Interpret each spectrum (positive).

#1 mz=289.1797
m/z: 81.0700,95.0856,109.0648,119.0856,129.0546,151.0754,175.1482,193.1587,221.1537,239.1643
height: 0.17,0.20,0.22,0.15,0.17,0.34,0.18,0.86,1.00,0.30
label: C6H9+,C7H11+,C7H9O+,C9H11+,C6H9O3+,C9H11O2+,C13H19+,C13H21O+ loss of C5H4O2,C14H21O2+ loss of C4H4O,C14H23O3+ loss of C4H2
Assignment: Composition C18H25O3+; not identified further. RT = 7.3 min

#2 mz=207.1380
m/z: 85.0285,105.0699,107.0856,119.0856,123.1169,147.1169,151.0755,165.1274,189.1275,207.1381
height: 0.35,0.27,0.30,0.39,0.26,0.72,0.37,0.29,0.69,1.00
label: C4H5O2+,C8H9+,C8H11+,C9H11+ loss of C4H8O2,C9H15+ loss of C4H4O2,C11H15+ loss of C2H4O2,C9H11O2+ loss of C4H8,C11H17O+ loss of C2H2O,C13H17O+ loss of H2O,precursor
Assignment: Composition C13H19O2+; not identified further. May be an in-source fragment. RT = 7.3 min

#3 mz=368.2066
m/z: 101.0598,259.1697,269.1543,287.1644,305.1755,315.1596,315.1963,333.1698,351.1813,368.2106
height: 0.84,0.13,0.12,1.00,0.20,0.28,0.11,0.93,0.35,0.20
label: C5H9O2+,C17H23O2+,C18H21O2+ loss of CH9NO4,C18H23O3+ loss of CH7NO3,C18H25O4+ loss of CH5NO2,C19H23O4+ loss of 2 H2O + NH3,-,C19H25O5+ loss of H2O + NH3,C19H27O6+ loss of NH3,precursor
Assignment: C19H30NO6+; most likely C19H26O6 as [M+NH4]+. No structure assigned. RT = 7.2 min

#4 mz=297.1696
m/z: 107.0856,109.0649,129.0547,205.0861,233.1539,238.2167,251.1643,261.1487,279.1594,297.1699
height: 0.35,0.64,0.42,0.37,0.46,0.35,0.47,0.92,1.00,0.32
label: C8H11+,C7H9O+,C6H9O3+,-,C15H21O2+ loss of CH2O2 + H2O,-,C15H23O3+ loss of CH2O2,C16H21O3+ loss of 2 H2O,C16H23O4+ loss of H2O,precursor
Assignment: Composition C16H25O5+; not identified further. RT = 7.3 min

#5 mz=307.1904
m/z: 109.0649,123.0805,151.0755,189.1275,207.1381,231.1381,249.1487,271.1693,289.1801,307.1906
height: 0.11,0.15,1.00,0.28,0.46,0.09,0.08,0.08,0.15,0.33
label: C7H9O+,C8H11O+,C9H11O2+,C13H17O+,C13H19O2+,C15H19O2+ loss of C3H8O2,C15H21O3+ loss of C3H6O,C18H23O2+ loss of 2 H2O,C18H25O3+ loss of H2O,precursor
Assignment: Composition C18H27O4+; not identified further. RT = 7.2 min

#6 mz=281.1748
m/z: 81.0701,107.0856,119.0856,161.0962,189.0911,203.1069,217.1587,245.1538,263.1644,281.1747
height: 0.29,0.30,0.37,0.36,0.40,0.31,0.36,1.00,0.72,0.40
label: C6H9+,C8H11+,C9H11+,C11H13O+,-,C13H15O2+ loss of C3H10O2,C15H21O+ loss of CH2O2 + H2O,C16H21O2+ loss of 2 H2O,C16H23O3+ loss of H2O,precursor
Assignment: C16H25O4+; most likely C16H24O4 as [M+H]+. No structure assigned. RT = 7.0 min.
Possible structures for C16H24O4 [M+H]+ (probability): CC1CCCC=CC2CC(O)CC2C(O)C=CC(=O)O1, p=13%; CC1CCC2C(C)C(=O)OC3CC4(C)CCC1C32OO4, p=8%; CC1CCC2C(C)C(=O)CC3OC4(C)CCC1C32OO4, p=5%; CC1CCC2C(C)C(=O)CC3OC4(C)OC32C1CC4O, p=4%; something else, p=70%

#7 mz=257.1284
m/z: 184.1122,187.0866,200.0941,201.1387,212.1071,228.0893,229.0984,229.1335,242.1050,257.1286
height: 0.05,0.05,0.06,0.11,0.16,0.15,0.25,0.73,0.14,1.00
label: C13H14N+ loss of C2H3NO2,C11H11N2O+ loss of C4H6O,-,C13H17N2+ loss of C2O2,C14H14NO+ loss of CH3NO,C13H12N2O2+•,-,C14H17N2O+ loss of CO,C14H14N2O2+•,precursor
Assignment: Composition C15H17N2O2+; not identified further. RT = 7.3 min

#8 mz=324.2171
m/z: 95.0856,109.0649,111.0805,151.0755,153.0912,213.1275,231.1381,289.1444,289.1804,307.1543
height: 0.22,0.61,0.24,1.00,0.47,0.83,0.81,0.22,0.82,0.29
label: C7H11+,C7H9O+,C7H11O+,C9H11O2+,C9H13O2+,C15H17O+,C15H19O2+ loss of C3H11NO2,-,C18H25O3+ loss of H2O + NH3,-
Assignment: Composition C18H30NO4+; not identified further. RT = 7.2 min

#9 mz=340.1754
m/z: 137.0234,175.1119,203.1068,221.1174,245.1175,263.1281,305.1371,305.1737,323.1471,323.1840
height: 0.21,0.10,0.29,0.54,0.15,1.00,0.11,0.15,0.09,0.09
label: C7H5O3+,C12H15O+,C13H15O2+,C13H17O3+,C15H17O3+ loss of C2H9NO3,C15H19O4+ loss of C2H7NO2,-,-,-,-
Assignment: C17H26NO6+; most likely C17H22O6 as [M+NH4]+. No structure assigned. RT = 7.2 min

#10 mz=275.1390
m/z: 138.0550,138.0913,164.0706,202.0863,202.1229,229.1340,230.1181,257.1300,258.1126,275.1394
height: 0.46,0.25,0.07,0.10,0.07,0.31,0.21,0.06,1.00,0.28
label: C7H8NO2+,C8H12NO+,C9H10NO2+,C12H12NO2+ loss of C3H7NO,C13H16NO+ loss of C2H3NO2,C14H17N2O+ loss of CH2O2,C14H16NO2+ loss of CH3NO,-,C15H16NO3+ loss of NH3,precursor
Assignment: C15H19N2O3+; most likely C15H18N2O3 as [M+H]+. No structure assigned. RT = 7.4 min

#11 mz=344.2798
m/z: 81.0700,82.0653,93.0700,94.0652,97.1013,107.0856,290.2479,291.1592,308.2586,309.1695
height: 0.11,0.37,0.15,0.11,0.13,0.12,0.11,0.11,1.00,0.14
label: C6H9+,C5H8N+,C7H9+,C6H8N+,C7H13+,C8H11+,C19H32NO+ loss of 3 H2O,-,C19H34NO2+ loss of 2 H2O,-
Assignment: Composition C19H38NO4+; not identified further. RT = 7.1 min

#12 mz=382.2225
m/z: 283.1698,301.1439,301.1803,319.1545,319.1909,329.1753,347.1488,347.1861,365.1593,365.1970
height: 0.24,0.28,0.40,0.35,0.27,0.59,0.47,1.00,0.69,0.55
label: C19H23O2+ loss of CH9NO4,C18H21O4+ loss of C2H11NO2,C19H25O3+ loss of CH7NO3,C18H23O5+ loss of C2H9NO,C19H27O4+ loss of CH5NO2,C20H25O4+ loss of 2 H2O + NH3,-,C20H27O5+ loss of H2O + NH3,-,C20H29O6+ loss of NH3
Assignment: C20H32NO6+; most likely C20H28O6 as [M+NH4]+. No structure assigned. RT = 7.2 min

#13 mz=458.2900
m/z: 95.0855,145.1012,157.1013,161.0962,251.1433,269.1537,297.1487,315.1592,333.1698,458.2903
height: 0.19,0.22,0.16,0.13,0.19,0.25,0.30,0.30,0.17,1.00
label: C7H11+,C11H13+,C12H13+,C11H13O+,C18H19O+,C18H21O2+,C19H21O3+,C19H23O4+,C19H25O5+,precursor
Assignment: Composition C27H40NO5+; not identified further. RT = 7.0 min

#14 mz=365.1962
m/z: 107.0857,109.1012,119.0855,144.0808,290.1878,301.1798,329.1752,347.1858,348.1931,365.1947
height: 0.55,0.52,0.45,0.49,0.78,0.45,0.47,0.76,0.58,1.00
label: C8H11+,C8H13+,C9H11+,-,C18H26O3+•,C19H25O3+ loss of CH2O2 + H2O,C20H25O4+ loss of 2 H2O,C20H27O5+ loss of H2O,C20H28O5+•,precursor
Assignment: Composition C20H29O6+; not identified further. RT = 7.1 min

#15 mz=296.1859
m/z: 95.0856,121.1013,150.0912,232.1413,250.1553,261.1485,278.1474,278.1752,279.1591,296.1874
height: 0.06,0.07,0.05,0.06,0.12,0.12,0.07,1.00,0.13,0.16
label: C7H11+,C9H13+,C9H12NO+,-,-,C16H21O3+ loss of H2O + NH3,-,C16H24NO3+ loss of H2O,C16H23O4+ loss of NH3,precursor
Assignment: Composition C16H26NO4+; not identified further. RT = 7.0 min

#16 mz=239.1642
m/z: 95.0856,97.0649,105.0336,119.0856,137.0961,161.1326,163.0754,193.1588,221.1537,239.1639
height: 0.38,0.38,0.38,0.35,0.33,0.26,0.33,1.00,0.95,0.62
label: C7H11+,C6H9O+,C7H5O+,C9H11+,C9H13O+,C12H17+ loss of C2H6O3,-,C13H21O+ loss of CH2O2,C14H21O2+ loss of H2O,precursor
Assignment: Composition C14H23O3+; not identified further. RT = 7.3 min

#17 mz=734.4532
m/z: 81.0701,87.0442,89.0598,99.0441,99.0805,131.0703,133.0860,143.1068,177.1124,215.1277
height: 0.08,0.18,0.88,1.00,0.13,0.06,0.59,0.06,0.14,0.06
label: C6H9+,C4H7O2+,C4H9O2+,C5H7O2+,C6H11O+,C6H11O3+,C6H13O3+,C8H15O2+,C8H17O4+,C11H19O4+
Assignment: C33H68NO16+; most likely C33H64O16 as [M+NH4]+. No structure assigned. RT = 7.0 min

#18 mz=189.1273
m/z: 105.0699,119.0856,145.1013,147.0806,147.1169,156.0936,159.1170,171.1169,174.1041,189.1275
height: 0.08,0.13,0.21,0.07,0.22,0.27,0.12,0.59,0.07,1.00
label: C8H9+ loss of C5H8O,C9H11+ loss of C4H6O,C11H13+ loss of C2H4O,C10H11O+ loss of C3H6,C11H15+ loss of C2H2O,C12H12+•,C12H15+ loss of CH2O,C13H15+ loss of H2O,C12H14O+•,precursor
Assignment: Composition C13H17O+; not identified further. May be an in-source fragment. RT = 7.3 min

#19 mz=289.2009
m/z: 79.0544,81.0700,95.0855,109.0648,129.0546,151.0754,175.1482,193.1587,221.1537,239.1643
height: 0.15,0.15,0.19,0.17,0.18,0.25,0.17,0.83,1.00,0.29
label: C6H7+,C6H9+,C7H11+,C7H9O+,C6H9O3+,C9H11O2+,C13H19+,C13H21O+ loss of C2H8O4,C14H21O2+ loss of CH8O3,C14H23O3+ loss of CH6O2
Assignment: C15H29O5+; most likely C15H28O5 as [M+H]+. No structure assigned. RT = 7.3 min

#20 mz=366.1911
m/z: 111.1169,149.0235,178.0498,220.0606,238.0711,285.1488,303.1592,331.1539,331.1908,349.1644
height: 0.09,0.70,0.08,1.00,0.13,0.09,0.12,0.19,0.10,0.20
label: C8H15+,C8H5O3+,C9H8NO3+,C11H10NO4+,C11H12NO5+,C18H21O3+ loss of CH7NO3,C18H23O4+ loss of CH5NO2,C19H23O5+ loss of H2O + NH3,-,C19H25O6+ loss of NH3
Assignment: Composition C19H28NO6+; not identified further. RT = 7.2 min

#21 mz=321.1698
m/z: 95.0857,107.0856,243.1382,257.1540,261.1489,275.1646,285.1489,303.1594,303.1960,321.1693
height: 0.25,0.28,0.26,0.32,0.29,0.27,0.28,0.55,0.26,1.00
label: C7H11+,C8H11+,C16H19O2+ loss of C2H6O3,C17H21O2+ loss of CH2O2 + H2O,C16H21O3+ loss of C2H4O2,C17H23O3+ loss of CH2O2,C18H21O3+ loss of 2 H2O,C18H23O4+ loss of H2O,-,precursor
Assignment: C18H25O5+; most likely C18H24O5 as [M+H]+. No structure assigned. RT = 7.2 min

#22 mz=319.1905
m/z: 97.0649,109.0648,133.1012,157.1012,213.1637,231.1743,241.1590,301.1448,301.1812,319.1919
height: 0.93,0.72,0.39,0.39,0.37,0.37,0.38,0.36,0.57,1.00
label: C6H9O+,C7H9O+,C10H13+,C12H13+,C16H21+,C16H23O+ loss of C3H4O3,C17H21O+ loss of C2H6O3,-,-,precursor
Assignment: Composition C19H27O4+; not identified further. RT = 7.2 min

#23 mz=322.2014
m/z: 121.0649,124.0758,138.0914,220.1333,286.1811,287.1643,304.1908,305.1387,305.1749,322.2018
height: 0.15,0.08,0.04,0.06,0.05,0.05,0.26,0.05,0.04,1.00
label: C8H9O+,C7H10NO+,C8H12NO+,C13H18NO2+,C18H24NO2+ loss of 2 H2O,C18H23O3+ loss of H2O + NH3,C18H26NO3+ loss of H2O,-,C18H25O4+ loss of NH3,precursor
Assignment: Composition C18H28NO4+; not identified further. RT = 7.1 min

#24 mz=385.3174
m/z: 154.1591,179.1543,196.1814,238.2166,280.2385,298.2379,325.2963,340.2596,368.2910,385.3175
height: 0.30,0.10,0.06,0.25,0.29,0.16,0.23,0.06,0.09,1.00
label: C10H20N+,C11H19N2+,C11H22N3+,C15H28NO+,C16H30N3O+,C17H32NO3+ loss of C3H9N3,C18H37N4O+ loss of C2H4O2,C18H34N3O3+ loss of C2H7N,C20H38N3O3+ loss of NH3,precursor
Assignment: Best ion formula, uncertain: C20H41N4O3+. RT = 7.3 min

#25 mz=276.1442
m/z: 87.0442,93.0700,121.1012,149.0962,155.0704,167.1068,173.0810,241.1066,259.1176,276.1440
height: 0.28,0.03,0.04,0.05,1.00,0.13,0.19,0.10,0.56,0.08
label: C4H7O2+,-,-,C10H13O+,C8H11O3+,C10H15O2+,C8H13O4+,C12H17O5+ loss of H2O + NH3,C12H19O6+ loss of NH3,precursor
Assignment: Composition C12H22NO6+; not identified further. RT = 7.1 min

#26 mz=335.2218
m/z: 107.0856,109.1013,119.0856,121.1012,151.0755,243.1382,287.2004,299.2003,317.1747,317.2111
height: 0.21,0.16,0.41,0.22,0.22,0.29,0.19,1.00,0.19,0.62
label: C8H11+,C8H13+,C9H11+,C9H13+,C9H11O2+,-,C19H27O2+ loss of CH4O2,C20H27O2+ loss of 2 H2O,-,C20H29O3+ loss of H2O
Assignment: Composition C20H31O4+; not identified further. RT = 7.3 min.
Possible structures for C20H30O4 [M+H]+ (probability): CC(C)=CCCC1=CC(CC(C)=CCCC(=CCO)CO)OC1=O, p=4%; CC1C2=CC(=O)OC2(O)CC2C1CCC1C(C)(C)CCC(O)C21C, p=4%; xenialactol, C=C1CC(O)C=C(C)CCC2C(=CC=CC(C)(C)O)COC(O)C12, p=4%; C=C(C)C(O)CCC1=CCC(C(C)=CCCC(C)=CCO)OC1=O, p=3%; something else, p=85%

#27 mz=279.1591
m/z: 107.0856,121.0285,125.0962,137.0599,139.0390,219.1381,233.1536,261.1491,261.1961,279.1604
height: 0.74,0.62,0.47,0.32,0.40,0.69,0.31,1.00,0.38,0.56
label: C8H11+,C7H5O2+,C8H13O+,C8H9O2+,C7H7O3+,C14H19O2+ loss of C2H4O2,C15H21O2+ loss of CH2O2,C16H21O3+ loss of H2O,-,precursor
Assignment: Composition C16H23O4+; not identified further. RT = 7.2 min

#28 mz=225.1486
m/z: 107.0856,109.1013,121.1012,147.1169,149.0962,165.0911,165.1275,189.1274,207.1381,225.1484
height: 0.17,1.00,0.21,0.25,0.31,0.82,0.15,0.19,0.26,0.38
label: C8H11+,C8H13+,C9H13+,C11H15+ loss of C2H6O3,C10H13O+ loss of C3H8O2,C10H13O2+ loss of C3H8O,C11H17O+ loss of C2H4O2,C13H17O+ loss of 2 H2O,C13H19O2+ loss of H2O,precursor
Assignment: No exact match. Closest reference: 7-methylidene-10-oxo-4-propan-2-ylundec-5-enoic acid, C=C(C=CC(CCC(=O)O)C(C)C)CCC(C)=O ([M+H]+ 253.1798), shifted by -28.0313 (-C2H4). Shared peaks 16, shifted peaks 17. Ion C13H21O3+, neutral C13H20O3. Treat the relationship as a lead only. RT = 7.2 min

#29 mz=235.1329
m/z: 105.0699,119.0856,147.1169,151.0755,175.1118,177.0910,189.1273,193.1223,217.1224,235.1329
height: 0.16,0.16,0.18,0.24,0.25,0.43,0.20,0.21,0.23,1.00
label: C8H9+,C9H11+,C11H15+ loss of C3H4O3,C9H11O2+ loss of C5H8O,C12H15O+ loss of C2H4O2,C11H13O2+ loss of C3H6O,C13H17O+ loss of CH2O2,C12H17O2+ loss of C2H2O,C14H17O2+ loss of H2O,precursor
Assignment: Composition C14H19O3+; not identified further. RT = 7.3 min

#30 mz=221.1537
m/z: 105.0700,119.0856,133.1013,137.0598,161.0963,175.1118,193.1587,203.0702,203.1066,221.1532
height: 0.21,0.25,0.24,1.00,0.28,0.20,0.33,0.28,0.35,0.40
label: C8H9+,C9H11+,C10H13+ loss of C4H8O2,C8H9O2+ loss of C6H12,C11H13O+ loss of C3H8O,C12H15O+ loss of C2H6O,C13H21O+ loss of CO,-,-,precursor
Assignment: Composition C14H21O2+; not identified further. RT = 7.3 min

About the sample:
Source given for the study: environmental samples
Acquired on: Q Exactive
Preparation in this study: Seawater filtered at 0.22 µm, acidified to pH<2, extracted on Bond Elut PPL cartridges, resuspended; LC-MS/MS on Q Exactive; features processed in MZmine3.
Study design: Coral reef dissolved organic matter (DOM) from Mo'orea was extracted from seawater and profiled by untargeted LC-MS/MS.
Material: seawater DOM (PPL extract)
Method: Q Exactive LC-MS/MS, PPL extract
Setting: coral reef, Mo'orea
Data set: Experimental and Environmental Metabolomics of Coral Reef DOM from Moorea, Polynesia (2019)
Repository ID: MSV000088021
